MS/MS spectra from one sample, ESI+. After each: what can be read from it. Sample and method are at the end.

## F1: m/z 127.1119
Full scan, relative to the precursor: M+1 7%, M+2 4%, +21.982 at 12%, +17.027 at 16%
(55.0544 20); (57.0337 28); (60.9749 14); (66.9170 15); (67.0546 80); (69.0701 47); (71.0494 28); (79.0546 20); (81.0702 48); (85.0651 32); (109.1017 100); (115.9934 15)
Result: C8H15O+; most likely C8H14O as [M+H]+. No structure assigned. (p = 0.92). RT 2.7 min. CE 35.
Fragment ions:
109.1017 = C8H13+
85.0651 = C5H9O+
81.0702 = C6H9+
79.0546 = C6H7+
71.0494 = C4H7O+
69.0701 = C5H9+
67.0546 = C5H7+
57.0337 = C3H5O+
55.0544 = C4H7+

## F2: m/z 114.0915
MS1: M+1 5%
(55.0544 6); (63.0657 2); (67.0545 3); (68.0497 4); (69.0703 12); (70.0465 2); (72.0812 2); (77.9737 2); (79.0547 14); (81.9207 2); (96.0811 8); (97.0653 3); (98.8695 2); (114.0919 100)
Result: Ion formula C6H12NO+; adduct and structure open. (p = 1.00). RT 2.7 min. CE 35.
Fragment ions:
114.0919 = C6H12NO+ precursor
97.0653 = C6H9O+
96.0811 = C6H10N+
79.0547 = C6H7+
72.0812 = C4H10N+
69.0703 = C5H9+
68.0497 = C4H6N+
67.0545 = C5H7+
55.0544 = C4H7+

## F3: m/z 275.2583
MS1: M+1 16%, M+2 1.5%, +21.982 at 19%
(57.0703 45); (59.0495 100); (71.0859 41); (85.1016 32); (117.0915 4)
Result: C16H35O3+; most likely C16H34O3 as [M+H]+. No structure assigned. (p = 0.99). RT 2.7 min. CE 35.
Fragment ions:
117.0915 = C6H13O2+
85.1016 = C6H13+
71.0859 = C5H11+
59.0495 = C3H7O+
57.0703 = C4H9+
Chance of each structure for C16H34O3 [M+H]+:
1-(1-decoxypropan-2-yloxy)propan-2-ol, CCCCCCCCCCOCC(C)OCC(C)O: 0.11
CC(C)CCCC(C)CCOCC(C)OCC(C)O (in silico): 0.08
none of these: 0.81

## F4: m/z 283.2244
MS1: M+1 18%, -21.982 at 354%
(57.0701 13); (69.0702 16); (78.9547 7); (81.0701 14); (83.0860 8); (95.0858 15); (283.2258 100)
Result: C15H32NaO3+; most likely C15H32O3 as [M+Na]+. No structure assigned. Likely class: Organooxygen compounds. Another ion of the same compound would help confirm this. (p = 0.90). RT 2.7 min. CE 35.
Fragment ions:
283.2258 = C15H32NaO3+ precursor
95.0858 = C7H11+
83.0860 = C6H11+
81.0701 = C6H9+
69.0702 = C5H9+
57.0701 = C4H9+

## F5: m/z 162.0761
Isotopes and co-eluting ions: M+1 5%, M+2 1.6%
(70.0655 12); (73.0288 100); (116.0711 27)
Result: Ion formula C6H12NO4+; adduct and structure open. (p = 0.99). RT 2.7 min. CE 35.
Fragment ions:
116.0711 = C5H10NO2+
73.0288 = C3H5O2+
70.0655 = C4H8N+

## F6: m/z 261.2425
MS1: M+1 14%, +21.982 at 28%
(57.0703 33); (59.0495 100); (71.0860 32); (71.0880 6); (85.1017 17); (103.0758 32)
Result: C15H33O3+; most likely C15H32O3 as [M+H]+. No structure assigned. Likely class: Organooxygen compounds. (p = 0.97). RT 2.7 min. CE 35.
Fragment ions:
103.0758 = C5H11O2+
85.1017 = C6H13+
71.0860 = C5H11+
59.0495 = C3H7O+
57.0703 = C4H9+
Chance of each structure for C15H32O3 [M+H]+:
1-[2-(2-methoxyethoxy)ethoxy]decane, CCCCCCCCCCOCCOCCOC: 0.45
none of these: 0.55

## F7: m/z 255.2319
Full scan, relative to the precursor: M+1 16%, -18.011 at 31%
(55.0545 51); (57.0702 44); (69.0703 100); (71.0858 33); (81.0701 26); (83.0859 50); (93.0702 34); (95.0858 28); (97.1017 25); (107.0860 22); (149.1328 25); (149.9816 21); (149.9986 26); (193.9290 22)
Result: Ion formula C16H31O2+; adduct and structure open. (p = 1.00). RT 2.7 min. CE 35.
Fragment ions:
107.0860 = C8H11+
97.1017 = C7H13+
95.0858 = C7H11+
93.0702 = C7H9+
83.0859 = C6H11+
81.0701 = C6H9+
71.0858 = C5H11+
69.0703 = C5H9+
57.0702 = C4H9+
55.0545 = C4H7+

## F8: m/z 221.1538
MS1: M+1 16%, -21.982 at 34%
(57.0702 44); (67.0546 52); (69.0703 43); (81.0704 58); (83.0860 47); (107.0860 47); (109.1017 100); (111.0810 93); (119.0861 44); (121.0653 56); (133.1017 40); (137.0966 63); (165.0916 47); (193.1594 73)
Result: Ion formula C14H21O2+; adduct and structure open. (p = 1.00). RT 2.6 min. CE 35.
Fragment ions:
193.1594 = C13H21O+
165.0916 = C10H13O2+
137.0966 = C9H13O+
133.1017 = C10H13+
121.0653 = C8H9O+
119.0861 = C9H11+
111.0810 = C7H11O+
109.1017 = C8H13+
107.0860 = C8H11+
83.0860 = C6H11+
81.0704 = C6H9+
69.0703 = C5H9+
67.0546 = C5H7+
57.0702 = C4H9+

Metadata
Organism: Vibrio cholerae
MS platform: Thermo Fusion Orbitrap
Study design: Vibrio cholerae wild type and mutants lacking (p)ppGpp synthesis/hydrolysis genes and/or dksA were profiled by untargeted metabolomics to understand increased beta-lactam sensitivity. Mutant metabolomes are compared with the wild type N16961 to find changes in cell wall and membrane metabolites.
Run details: material: bacterial cells; strain: N16961 background; method: rp pos; factor: mutanat; sample source: Bacterial origin
Data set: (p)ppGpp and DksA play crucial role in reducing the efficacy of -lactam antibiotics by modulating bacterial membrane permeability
